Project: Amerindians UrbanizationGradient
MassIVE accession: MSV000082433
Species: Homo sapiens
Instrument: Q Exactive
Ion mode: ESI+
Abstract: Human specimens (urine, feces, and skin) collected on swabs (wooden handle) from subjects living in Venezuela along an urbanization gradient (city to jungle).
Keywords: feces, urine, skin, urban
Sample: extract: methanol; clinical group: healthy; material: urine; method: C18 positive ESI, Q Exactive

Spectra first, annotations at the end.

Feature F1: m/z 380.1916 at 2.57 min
>33% | 95.086 [C7H11+],109.101 [C8H13+],123.117 [C9H15+],151.112 [C10H15O+],169.123 [C10H17O2+]
8-33% | 81.070 [C6H9+],93.070 [C7H9+],99.044 [C5H7O2+],107.086 [C8H11+],113.060 [C6H9O2+],133.101 [C10H13+],141.018 [C6H5O4+],187.145
<8% | 67.055 [C5H7+],85.029 [C4H5O2+],152.115,159.029 [C6H7O5+],170.126
Feature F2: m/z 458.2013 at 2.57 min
>33% | 151.076 [C9H11O2+]
8-33% | 85.029 [C4H5O2+],247.133 [C15H19O3+]
<8% | 81.070,127.076 [C7H11O2+],152.079,203.107,229.123 [C15H17O2+],265.143 [C15H21O4+]
Feature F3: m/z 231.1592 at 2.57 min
>33% | 81.070 [C6H9+],85.029 [C4H5O2+],85.101 [C6H13+],93.070 [C7H9+],95.086 [C7H11+],113.096 [C7H13O+],135.117 [C10H15+],177.128 [C12H17O+],195.138 [C12H19O2+]
8-33% | 69.070 [C5H9+],79.055 [C6H7+],99.081 [C6H11O+],107.086 [C8H11+],121.065 [C8H9O+],133.101 [C10H13+],149.133 [C11H17+],153.128 [C10H17O+],159.117 [C12H15+]
Feature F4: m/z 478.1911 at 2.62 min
>33% | 207.102 [C12H15O3+],249.112 [C14H17O4+],267.122 [C14H19O5+]
8-33% | 149.096 [C10H13O+],203.107 [C13H15O2+],211.060 [C10H11O5+],221.118 [C13H17O3+],231.102 [C14H15O3+],285.133 [C14H21O6+],301.141,302.144
<8% | 85.029 [C4H5O2+],101.023 [C4H5O3+],107.049,165.055 [C9H9O3+],189.091 [C12H13O2+],223.133,268.126
Feature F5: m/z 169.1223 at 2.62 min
>33% | 67.055 [C5H7+],81.070 [C6H9+],95.086 [C7H11+],107.086 [C8H11+],109.101 [C8H13+],123.081 [C8H11O+],123.117 [C9H15+],133.101 [C10H13+],151.112 [C10H15O+]
8-33% | 69.070 [C5H9+],79.054 [C6H7+],91.054 [C7H7+],93.070 [C7H9+],95.013,105.070 [C8H9+],109.065 [C7H9O+],141.127 [C9H17O+],151.076
Feature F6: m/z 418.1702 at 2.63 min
>33% | 133.065 [C9H9O+]
8-33% | 85.029 [C4H5O2+],105.070 [C8H9+],135.081 [C9H11O+],141.018 [C6H5O4+],179.070 [C10H11O3+],207.102 [C12H15O3+]
<8% | 88.039,113.023 [C5H5O3+],117.070 [C9H9+],123.081,131.034 [C5H7O4+],159.029 [C6H7O5+],161.096 [C11H13O+],189.091 [C12H13O2+],224.009,225.112 [C12H17O4+],242.019
Feature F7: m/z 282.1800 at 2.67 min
>33% | 110.071 [C5H8N3+],156.077 [C6H10N3O2+]
8-33% | 236.176 [C13H22N3O+],282.181 [precursor]
<8% | 57.070,95.061 [C5H7N2+],111.075,189.091,264.170 [C14H22N3O2+]
Feature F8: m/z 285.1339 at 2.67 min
>33% | 85.029 [C4H5O2+],123.081 [C8H11O+],207.102 [C12H15O3+],225.112 [C12H17O4+]
8-33% | 141.091 [C8H13O2+],149.096 [C10H13O+],153.055 [C8H9O3+],165.055 [C9H9O3+],167.071 [C9H11O3+],203.107 [C13H15O2+],211.060 [C10H11O5+],221.118 [C13H17O3+],223.133 [C13H19O3+],226.116,249.112 [C14H17O4+],267.123 [C14H19O5+]
<8% | 95.086 [C7H11+],189.091 [C12H13O2+]
Feature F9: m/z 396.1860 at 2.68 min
>33% | 203.128 [C10H19O4+]
8-33% | 107.086 [C8H11+],139.112 [C9H15O+],149.097 [C10H13O+],157.123 [C9H17O2+],167.107 [C10H15O2+],185.118 [C10H17O3+],283.133
<8% | 69.070,81.070,85.029,97.101 [C7H13+],121.101 [C9H13+],125.096,204.131,220.136,265.123,327.123
Feature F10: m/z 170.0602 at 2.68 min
>33% | 170.060 [precursor]
8-33% | 115.054 [C9H7+],142.065 [C10H8N+]
<8% | 95.013,130.050
Feature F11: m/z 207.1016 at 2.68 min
>33% | 131.049 [C9H7O+],147.081 [C10H11O+],161.096 [C11H13O+],189.091 [C12H13O2+],207.101 [precursor]
8-33% | 55.055 [C4H7+],91.054 [C7H7+],103.054 [C8H7+],105.070 [C8H9+],119.086 [C9H11+],125.096 [C8H13O+],132.053,133.101 [C10H13+],143.086 [C11H11+],165.055 [C9H9O3+]
<8% | 84.960,129.070 [C10H9+],153.055 [C8H9O3+]
Feature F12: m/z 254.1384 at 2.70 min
>33% | 84.045 [C4H6NO+],125.096 [C8H13O+],130.050 [C5H8NO3+]
8-33% | 55.055 [C4H7+],83.061,97.101 [C7H13+],102.055 [C4H8NO2+],142.123 [C8H16NO+],180.138 [C11H18NO+],209.096,254.139 [precursor]
<8% | 69.034 [C4H5O+],81.070,83.086 [C6H11+],101.071,105.034 [C7H5O+],107.086,137.060

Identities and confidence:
F1 (380.1916): Ion C16H30NO9+, likely [M+NH4]+ of C16H26O9; structure open. Confidence 0.97.
F2 (458.2013): Ion C21H32NO10+, likely [M+NH4]+ of C21H28O10; structure open. Class: Organooxygen compounds. Confidence 0.97.
Ranked candidates for C21H28O10 [M+NH4]+: gamma-CEHC glucuronide, Cc1c(OC2OC(C(=O)O)C(O)C(O)C2O)cc2c(c1C)OC(C)(CCC(=O)O)CC2 0.45; other 0.55
F3 (231.1592): Ion C12H23O4+, likely [M+H]+ of C12H22O4; structure open. Confidence 0.98.
F4 (478.1911): Ion C20H32NO12+, likely [M+NH4]+ of C20H28O12; structure open.
F5 (169.1223): Composition C10H17O2+; not identified further. Class: Lactones. May be an in-source fragment.
F6 (418.1702): Ion C18H28NO10+, likely [M+NH4]+ of C18H24O10; structure open. Class: Organooxygen compounds.
F7 (282.1800): [M+H]+ of C14H23N3O3; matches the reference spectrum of CCCCCCCC(=O)NC(Cc1c[nH]cn1)C(=O)O. The spectrum does not separate it from His-C8:0 (CCCCCCCC(=O)NC(Cc1ncc[nH]1)C(=O)O).
F8 (285.1339): Composition C14H21O6+; not identified further. Confidence 1.00. Possibly an in-source product of F4.
F9 (396.1860): Ion C16H30NO10+, likely [M+NH4]+ of C16H26O10; structure open. Class: Fatty Acyls.
F10 (170.0602): Composition C11H8NO+; not identified further. Confidence 1.00.
Ranked candidates for C11H9NO2 [M+H-H2O]+: Indoleacrylic acid, O=C(O)C=Cc1c[nH]c2ccccc12 0.30; 3-amino-2-naphthoic acid, Nc1cc2ccccc2cc1C(=O)O 0.05; other 0.65
F11 (207.1016): Composition C12H15O3+; not identified further. Confidence 1.00. Co-elutes with F6, which gives this ion as a fragment: possibly formed in the source.
F12 (254.1384): Composition C13H20NO4+; not identified further. Class: Carboxylic acids and derivatives.
